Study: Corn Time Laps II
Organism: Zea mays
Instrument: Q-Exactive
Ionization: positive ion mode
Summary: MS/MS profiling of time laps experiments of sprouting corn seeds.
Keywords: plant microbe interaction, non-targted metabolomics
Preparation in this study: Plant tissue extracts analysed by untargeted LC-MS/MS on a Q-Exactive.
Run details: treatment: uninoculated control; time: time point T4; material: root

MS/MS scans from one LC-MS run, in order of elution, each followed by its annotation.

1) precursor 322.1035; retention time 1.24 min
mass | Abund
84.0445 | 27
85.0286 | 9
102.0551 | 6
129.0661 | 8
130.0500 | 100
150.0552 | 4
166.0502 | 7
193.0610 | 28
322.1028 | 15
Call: Ion formula C14H16N3O6+; adduct and structure open. Class: Carboxylic acids and derivatives.
Annotated peaks: 322.1028 precursor; 193.0610 C9H9N2O3+; 166.0502 C8H8NO3+; 150.0552 C8H8NO2+; 130.0500 C5H8NO3+; 129.0661 C5H9N2O2+; 102.0551 C4H8NO2+; 85.0286 C4H5O2+; 84.0445 C4H6NO+

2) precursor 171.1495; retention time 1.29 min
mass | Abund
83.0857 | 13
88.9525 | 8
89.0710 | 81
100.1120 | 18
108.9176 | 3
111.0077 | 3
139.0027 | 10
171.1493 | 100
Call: C9H19N2O+; most likely C9H18N2O as [M+H]+. No structure assigned.
Annotated peaks: 171.1493 precursor; 100.1120 C6H14N+ loss of C3H5NO; 89.0710 C3H9N2O+ loss of C6H10; 83.0857 C6H11+ loss of C3H8N2O
Possible structures for C9H18N2O [M+H]+ (probability): 2-amino-N-cyclohexylpropanamide, CC(N)C(=O)NC1CCCCC1, p=0.04; 2-(methylamino)-N-(1-methylcyclopentyl)acetamide, CNCC(=O)NC1(C)CCCC1, p=0.04; 1-Cyclohexyl-3-ethylurea, CCNC(=O)NC1CCCCC1, p=0.04; not listed, p=0.88

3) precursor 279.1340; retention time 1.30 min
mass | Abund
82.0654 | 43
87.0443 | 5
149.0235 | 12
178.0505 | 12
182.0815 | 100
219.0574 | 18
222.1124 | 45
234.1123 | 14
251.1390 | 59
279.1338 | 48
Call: Ion formula probably C14H19N2O4+. Possibly formed in the source.
Annotated peaks: 279.1338 precursor; 251.1390 C13H19N2O3+ loss of CO; 234.1123 C13H16NO3+ loss of CH3NO; 222.1124 C12H16NO3+ loss of C2H3NO; 182.0815 C9H12NO3+ loss of C5H7NO; 178.0505 C9H8NO3+; 149.0235 C8H5O3+; 87.0443 C4H7O2+; 82.0654 C5H8N+

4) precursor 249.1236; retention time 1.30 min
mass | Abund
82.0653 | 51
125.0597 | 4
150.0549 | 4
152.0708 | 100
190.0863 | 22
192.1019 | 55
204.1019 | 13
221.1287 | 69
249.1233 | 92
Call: C13H17N2O3+; most likely C13H16N2O3 as [M+H]+. No structure assigned.
Annotated peaks: 249.1233 precursor; 221.1287 C12H17N2O2+ loss of CO; 204.1019 C12H14NO2+ loss of CH3NO; 192.1019 C11H14NO2+ loss of C2H3NO; 190.0863 C11H12NO2+ loss of C2H5NO; 152.0708 C8H10NO2+ loss of C5H7NO; 82.0653 C5H8N+

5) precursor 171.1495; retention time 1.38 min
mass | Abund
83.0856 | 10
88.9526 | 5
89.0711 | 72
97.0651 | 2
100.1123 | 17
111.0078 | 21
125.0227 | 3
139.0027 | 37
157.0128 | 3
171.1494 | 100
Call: C9H19N2O+; most likely C9H18N2O as [M+H]+. No structure assigned.
Annotated peaks: 171.1494 precursor; 100.1123 C6H14N+ loss of C3H5NO; 89.0711 C3H9N2O+ loss of C6H10; 83.0856 C6H11+ loss of C3H8N2O
Possible structures for C9H18N2O [M+H]+ (probability): 2-amino-N-cyclohexylpropanamide, CC(N)C(=O)NC1CCCCC1, p=0.08; 1-Cyclohexyl-3-ethylurea, CCNC(=O)NC1CCCCC1, p=0.05; not listed, p=0.87

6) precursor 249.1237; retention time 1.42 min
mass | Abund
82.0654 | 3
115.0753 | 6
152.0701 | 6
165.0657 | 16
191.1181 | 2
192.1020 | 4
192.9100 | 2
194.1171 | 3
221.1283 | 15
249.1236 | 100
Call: Ion formula C13H17N2O3+; adduct and structure open.
Annotated peaks: 249.1236 precursor; 221.1283 C12H17N2O2+ loss of CO; 194.1171 C11H16NO2+ loss of C2HNO; 192.1020 C11H14NO2+ loss of C2H3NO; 191.1181 C11H15N2O+ loss of C2H2O2; 165.0657 C8H9N2O2+ loss of C5H8O; 152.0701 C8H10NO2+ loss of C5H7NO; 115.0753 C6H11O2+; 82.0654 C5H8N+

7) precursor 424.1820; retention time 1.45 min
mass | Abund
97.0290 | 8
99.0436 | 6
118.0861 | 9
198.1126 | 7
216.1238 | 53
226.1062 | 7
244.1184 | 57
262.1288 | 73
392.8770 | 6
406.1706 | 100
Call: Ion formula C17H30NO11+; adduct and structure open.
Annotated peaks: 406.1706 C17H28NO10+ loss of H2O; 262.1288 C11H20NO6+; 244.1184 C11H18NO5+; 216.1238 C10H18NO4+; 198.1126 C10H16NO3+; 118.0861 C5H12NO2+; 99.0436 C5H7O2+; 97.0290 C5H5O2+

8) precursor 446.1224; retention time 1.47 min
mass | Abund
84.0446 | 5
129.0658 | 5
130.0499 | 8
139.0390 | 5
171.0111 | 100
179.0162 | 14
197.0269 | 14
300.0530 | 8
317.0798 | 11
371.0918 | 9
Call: C17H24N3O9S+; most likely C17H23N3O9S as [M+H]+. No structure assigned. Class: Carboxylic acids and derivatives.
Annotated peaks: 371.0918 C15H19N2O7S+ loss of C2H5NO2; 317.0798 C12H17N2O6S+; 300.0530 C12H14NO6S+; 197.0269 C9H9O3S+; 179.0162 C9H7O2S+; 171.0111 C7H7O3S+; 139.0390 C7H7O3+; 130.0499 C5H8NO3+; 129.0658 C5H9N2O2+; 84.0446 C4H6NO+
Possible structures for C17H23N3O9S [M+H]+ (probability): COc1cc(O)cc(SCC(NC(=O)CCC(N)C(=O)O)C(=O)NCC(=O)O)c1O, p=0.07; Cc1c(O)cc(O)c(O)c1SCC(NC(=O)CCC(N)C(=O)O)C(=O)NCC(=O)O (in silico), p=0.04; Cc1cc(O)c(O)c(O)c1SCC(NC(=O)CCC(N)C(=O)O)C(=O)NCC(=O)O (in silico), p=0.04; Cc1c(SCC(NC(=O)CCC(N)C(=O)O)C(=O)NCC(=O)O)cc(O)c(O)c1O (in silico), p=0.03; not listed, p=0.82

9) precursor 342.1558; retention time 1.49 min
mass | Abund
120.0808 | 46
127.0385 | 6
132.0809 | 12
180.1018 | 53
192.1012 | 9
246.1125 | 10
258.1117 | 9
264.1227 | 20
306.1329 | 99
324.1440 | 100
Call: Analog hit: a known compound | O=CC(NC(Cc1ccccc1)C(=O)O)C(O)C(O)C(O)CO | [M+H]+ | delta +14.0157 | +CH2. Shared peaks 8, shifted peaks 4. Likely C16H23NO7, observed as [M+H]+. The link is tentative.
Annotated peaks: 324.1440 C16H22NO6+ loss of H2O; 306.1329 C16H20NO5+ loss of 2 H2O; 264.1227 C14H18NO4+ loss of C2H6O3; 258.1117 C15H16NO3+ loss of CH8O4; 246.1125 C14H16NO3+ loss of C2H8O4; 192.1012 C11H14NO2+; 180.1018 C10H14NO2+; 132.0809 C9H10N+; 127.0385 C6H7O3+; 120.0808 C8H10N+

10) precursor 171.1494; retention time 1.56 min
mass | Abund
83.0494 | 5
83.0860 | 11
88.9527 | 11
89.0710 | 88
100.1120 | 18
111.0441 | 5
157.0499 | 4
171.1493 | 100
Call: C9H19N2O+; most likely C9H18N2O as [M+H]+. No structure assigned.
Annotated peaks: 171.1493 precursor; 100.1120 C6H14N+ loss of C3H5NO; 89.0710 C3H9N2O+ loss of C6H10; 83.0860 C6H11+ loss of C3H8N2O; 83.0494 C5H7O+ loss of C4H12N2
Possible structures for C9H18N2O [M+H]+ (probability): 2-amino-N-cyclohexylpropanamide, CC(N)C(=O)NC1CCCCC1, p=0.04; 2-(methylamino)-N-(1-methylcyclopentyl)acetamide, CNCC(=O)NC1(C)CCCC1, p=0.04; 1-Cyclohexyl-3-ethylurea, CCNC(=O)NC1CCCCC1, p=0.04; not listed, p=0.88

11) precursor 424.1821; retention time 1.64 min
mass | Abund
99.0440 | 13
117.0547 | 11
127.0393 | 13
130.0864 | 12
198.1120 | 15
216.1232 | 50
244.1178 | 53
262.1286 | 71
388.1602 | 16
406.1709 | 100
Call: Ion formula C17H30NO11+; adduct and structure open.
Annotated peaks: 406.1709 C17H28NO10+ loss of H2O; 388.1602 C17H26NO9+ loss of 2 H2O; 262.1286 C11H20NO6+; 244.1178 C11H18NO5+; 216.1232 C10H18NO4+; 198.1120 C10H16NO3+; 130.0864 C6H12NO2+; 127.0393 C6H7O3+; 117.0547 C5H9O3+; 99.0440 C5H7O2+

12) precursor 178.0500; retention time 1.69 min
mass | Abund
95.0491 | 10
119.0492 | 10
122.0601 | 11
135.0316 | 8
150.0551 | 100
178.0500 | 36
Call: Ion formula C9H8NO3+; adduct and structure open.
Annotated peaks: 178.0500 precursor; 150.0551 C8H8NO2+ loss of CO; 122.0601 C7H8NO+ loss of C2O2; 119.0492 C8H7O+ loss of CHNO2; 95.0491 C6H7O+ loss of C3HNO2

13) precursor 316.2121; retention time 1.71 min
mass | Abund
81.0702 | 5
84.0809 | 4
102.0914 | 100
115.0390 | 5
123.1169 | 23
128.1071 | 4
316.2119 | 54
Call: C16H30NO5+; most likely C16H29NO5 as [M+H]+. No structure assigned. Class: Fatty Acyls.
Annotated peaks: 316.2119 precursor; 128.1071 C7H14NO+; 123.1169 C9H15+; 115.0390 C5H7O3+; 102.0914 C5H12NO+; 81.0702 C6H9+
Possible structures for C16H29NO5 [M+H]+ (probability): COC(=O)CCC(=O)OCCN1C(C)(C)CC(O)CC1(C)C, p=0.11; CC1(C)CC(OC(=O)CCCC(=O)O)CC(C)(C)N1CCO (in silico), p=0.03; COC(=O)CCC(=O)OC1CC(C)(C)N(CCO)C(C)(C)C1 (in silico), p=0.03; not listed, p=0.83

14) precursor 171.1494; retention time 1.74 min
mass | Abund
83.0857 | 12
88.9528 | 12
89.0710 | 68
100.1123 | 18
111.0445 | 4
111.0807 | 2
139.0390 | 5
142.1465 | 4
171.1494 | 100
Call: C9H19N2O+; most likely C9H18N2O as [M+H]+. No structure assigned.
Annotated peaks: 171.1494 precursor; 100.1123 C6H14N+ loss of C3H5NO; 89.0710 C3H9N2O+ loss of C6H10; 83.0857 C6H11+ loss of C3H8N2O
Possible structures for C9H18N2O [M+H]+ (probability): 2-amino-N-cyclohexylpropanamide, CC(N)C(=O)NC1CCCCC1, p=0.04; 2-(methylamino)-N-(1-methylcyclopentyl)acetamide, CNCC(=O)NC1(C)CCCC1, p=0.04; 1-Cyclohexyl-3-ethylurea, CCNC(=O)NC1CCCCC1, p=0.04; not listed, p=0.88

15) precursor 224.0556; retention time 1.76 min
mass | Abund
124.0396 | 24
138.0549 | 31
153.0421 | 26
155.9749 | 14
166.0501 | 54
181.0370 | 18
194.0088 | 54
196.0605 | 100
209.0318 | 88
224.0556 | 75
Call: Ion formula probably C10H10NO5+.
Annotated peaks: 224.0556 precursor; 209.0318 C9H7NO5+•; 196.0605 C9H10NO4+ loss of CO; 181.0370 C8H7NO4+•; 166.0501 C8H8NO3+ loss of C2H2O2; 153.0421 C7H7NO3+•; 138.0549 C7H8NO2+ loss of C3H2O3; 124.0396 C6H6NO2+

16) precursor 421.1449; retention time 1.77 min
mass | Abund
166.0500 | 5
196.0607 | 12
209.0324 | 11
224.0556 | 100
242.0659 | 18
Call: C16H25N2O11+; most likely C16H21NO11 as [M+NH4]+. No structure assigned.
Annotated peaks: 242.0659 C10H12NO6+; 224.0556 C10H10NO5+; 209.0324 C9H7NO5+•; 196.0607 C9H10NO4+; 166.0500 C8H8NO3+
Possible structures for C16H21NO11 [M+NH4]+ (probability): COc1ccc2c(c1OC)OC(OC1OC(CO)C(O)C(O)C1O)C(=O)N2O, p=0.30; not listed, p=0.70

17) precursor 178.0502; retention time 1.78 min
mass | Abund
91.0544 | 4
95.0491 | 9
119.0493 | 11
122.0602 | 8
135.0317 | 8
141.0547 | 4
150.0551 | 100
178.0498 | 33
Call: Ion formula C9H8NO3+; adduct and structure open.
Annotated peaks: 178.0498 precursor; 150.0551 C8H8NO2+ loss of CO; 122.0602 C7H8NO+ loss of C2O2; 119.0493 C8H7O+ loss of CHNO2; 95.0491 C6H7O+ loss of C3HNO2

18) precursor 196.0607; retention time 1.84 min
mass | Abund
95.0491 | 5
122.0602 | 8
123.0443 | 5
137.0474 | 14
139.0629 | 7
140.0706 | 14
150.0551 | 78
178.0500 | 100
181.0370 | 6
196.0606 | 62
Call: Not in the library, but it fragments like DIBOA (O=C1C(O)Oc2ccccc2N1O) offset by +14.0157 = +CH2. 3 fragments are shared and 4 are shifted. So [M+H]+ of C9H9NO4. Likely change: one more CH2 (methylated form or homolog). The formula is firmer than the structure.
Annotated peaks: 196.0606 precursor; 178.0500 C9H8NO3+ loss of H2O; 150.0551 C8H8NO2+ loss of CH2O2; 137.0474 C7H7NO2+•; 123.0443 C7H7O2+ loss of C2H3NO2; 122.0602 C7H8NO+ loss of C2H2O3; 95.0491 C6H7O+

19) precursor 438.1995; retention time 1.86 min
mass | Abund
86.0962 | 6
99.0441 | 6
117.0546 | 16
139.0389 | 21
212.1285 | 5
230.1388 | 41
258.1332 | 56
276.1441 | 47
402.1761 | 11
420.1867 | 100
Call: Ion formula C18H32NO11+; adduct and structure open.
Annotated peaks: 420.1867 C18H30NO10+ loss of H2O; 402.1761 C18H28NO9+ loss of 2 H2O; 276.1441 C12H22NO6+; 258.1332 C12H20NO5+; 230.1388 C11H20NO4+; 212.1285 C11H18NO3+; 139.0389 C7H7O3+; 117.0546 C5H9O3+; 99.0441 C5H7O2+; 86.0962 C5H12N+

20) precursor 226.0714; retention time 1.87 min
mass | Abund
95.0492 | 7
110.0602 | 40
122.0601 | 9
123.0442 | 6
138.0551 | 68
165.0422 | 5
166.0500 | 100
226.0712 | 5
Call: Ion formula C10H12NO5+; adduct and structure open.
Annotated peaks: 226.0712 precursor; 166.0500 C8H8NO3+ loss of C2H4O2; 138.0551 C7H8NO2+ loss of C3H4O3; 123.0442 C7H7O2+; 122.0601 C7H8NO+; 110.0602 C6H8NO+; 95.0492 C6H7O+

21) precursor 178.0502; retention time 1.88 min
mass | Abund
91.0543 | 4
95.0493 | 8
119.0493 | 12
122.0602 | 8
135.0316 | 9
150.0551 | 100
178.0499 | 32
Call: Ion formula C9H8NO3+; adduct and structure open.
Annotated peaks: 178.0499 precursor; 150.0551 C8H8NO2+ loss of CO; 122.0602 C7H8NO+ loss of C2O2; 119.0493 C8H7O+ loss of CHNO2; 95.0493 C6H7O+ loss of C3HNO2

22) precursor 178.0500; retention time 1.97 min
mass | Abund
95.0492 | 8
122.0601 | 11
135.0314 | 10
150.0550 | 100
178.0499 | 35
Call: Ion formula C9H8NO3+; adduct and structure open.
Annotated peaks: 178.0499 precursor; 150.0550 C8H8NO2+ loss of CO; 122.0601 C7H8NO+ loss of C2O2; 95.0492 C6H7O+ loss of C3HNO2

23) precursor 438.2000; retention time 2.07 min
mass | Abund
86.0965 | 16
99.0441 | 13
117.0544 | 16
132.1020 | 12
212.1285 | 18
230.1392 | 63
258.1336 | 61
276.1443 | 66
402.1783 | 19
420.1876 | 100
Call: Ion formula C18H32NO11+; adduct and structure open.
Annotated peaks: 420.1876 C18H30NO10+ loss of H2O; 276.1443 C12H22NO6+; 258.1336 C12H20NO5+; 230.1392 C11H20NO4+; 212.1285 C11H18NO3+; 132.1020 C6H14NO2+; 117.0544 C5H9O3+; 99.0441 C5H7O2+; 86.0965 C5H12N+

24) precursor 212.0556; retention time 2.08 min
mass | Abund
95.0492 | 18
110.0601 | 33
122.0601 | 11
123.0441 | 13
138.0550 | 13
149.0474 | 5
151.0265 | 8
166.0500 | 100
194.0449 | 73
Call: Ion formula C9H10NO5+; adduct and structure open. Class: Benzoxazines.
Annotated peaks: 194.0449 C9H8NO4+ loss of H2O; 166.0500 C8H8NO3+ loss of CH2O2; 138.0550 C7H8NO2+ loss of C2H2O3; 123.0441 C7H7O2+ loss of C2H3NO3; 122.0601 C7H8NO+ loss of C2H2O4; 110.0601 C6H8NO+; 95.0492 C6H7O+

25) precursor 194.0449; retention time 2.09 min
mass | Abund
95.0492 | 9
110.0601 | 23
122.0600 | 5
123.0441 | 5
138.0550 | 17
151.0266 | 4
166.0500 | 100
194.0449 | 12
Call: Ion formula C9H8NO4+; adduct and structure open.
Annotated peaks: 194.0449 precursor; 166.0500 C8H8NO3+ loss of CO; 138.0550 C7H8NO2+ loss of C2O2; 123.0441 C7H7O2+ loss of C2HNO2; 122.0600 C7H8NO+ loss of C2O3; 110.0601 C6H8NO+ loss of C3O3; 95.0492 C6H7O+ loss of C3HNO3

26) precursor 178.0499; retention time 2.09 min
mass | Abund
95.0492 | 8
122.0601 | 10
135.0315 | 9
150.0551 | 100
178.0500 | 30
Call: Ion formula C9H8NO3+; adduct and structure open.
Annotated peaks: 178.0500 precursor; 150.0551 C8H8NO2+ loss of CO; 122.0601 C7H8NO+ loss of C2O2; 95.0492 C6H7O+ loss of C3HNO2

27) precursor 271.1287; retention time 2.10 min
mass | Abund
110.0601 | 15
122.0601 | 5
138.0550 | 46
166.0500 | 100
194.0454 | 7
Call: Ion formula probably C12H19N2O5+.
Annotated peaks: 194.0454 C9H8NO4+ loss of C3H11NO; 166.0500 C8H8NO3+; 138.0550 C7H8NO2+; 122.0601 C7H8NO+; 110.0601 C6H8NO+
Possible structures for C12H15NO5 [M+NH4]+ (probability): CCOC1Oc2cc(OC)ccc2N(OC)C1=O (in silico), p=0.11; not listed, p=0.89

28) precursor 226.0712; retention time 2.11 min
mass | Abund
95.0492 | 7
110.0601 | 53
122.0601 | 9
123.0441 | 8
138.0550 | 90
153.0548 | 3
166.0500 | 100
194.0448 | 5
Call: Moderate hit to HDMBOA, COc1ccc2c(c1)OC(O)C(=O)N2OC; C10H11NO5 as [M+H]+. The formula is firmer than the structure.
Annotated peaks: 166.0500 C8H8NO3+ loss of C2H4O2; 138.0550 C7H8NO2+ loss of C3H4O3; 122.0601 C7H8NO+; 110.0601 C6H8NO+

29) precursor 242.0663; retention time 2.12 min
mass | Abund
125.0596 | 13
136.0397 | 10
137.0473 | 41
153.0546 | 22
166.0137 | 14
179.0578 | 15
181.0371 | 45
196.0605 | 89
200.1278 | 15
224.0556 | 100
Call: Ion formula C10H12NO6+; adduct and structure open.
Annotated peaks: 224.0556 C10H10NO5+ loss of H2O; 196.0605 C9H10NO4+ loss of CH2O2; 181.0371 C8H7NO4+•; 179.0578 C9H9NO3+•; 166.0137 C7H4NO4+ loss of C3H8O2; 153.0546 C8H9O3+ loss of C2H3NO3; 137.0473 C7H7NO2+•; 136.0397 C7H6NO2+; 125.0596 C7H9O2+

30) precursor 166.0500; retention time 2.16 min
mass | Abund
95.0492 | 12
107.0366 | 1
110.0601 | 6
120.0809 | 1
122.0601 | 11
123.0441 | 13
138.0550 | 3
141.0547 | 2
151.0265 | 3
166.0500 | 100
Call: Formula C8H7NO3, ion [M+H]+. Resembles Coixol (COc1ccc2[nH]c(=O)oc2c1) but not peak for peak; possibly an isomer. Co-elutes with 27, which gives this ion as a fragment: possibly formed in the source.
Annotated peaks: 166.0500 precursor; 151.0265 C7H5NO3+•; 138.0550 C7H8NO2+ loss of CO; 123.0441 C7H7O2+ loss of HNCO; 122.0601 C7H8NO+ loss of CO2; 110.0601 C6H8NO+ loss of C2O2; 95.0492 C6H7O+ loss of C2HNO2
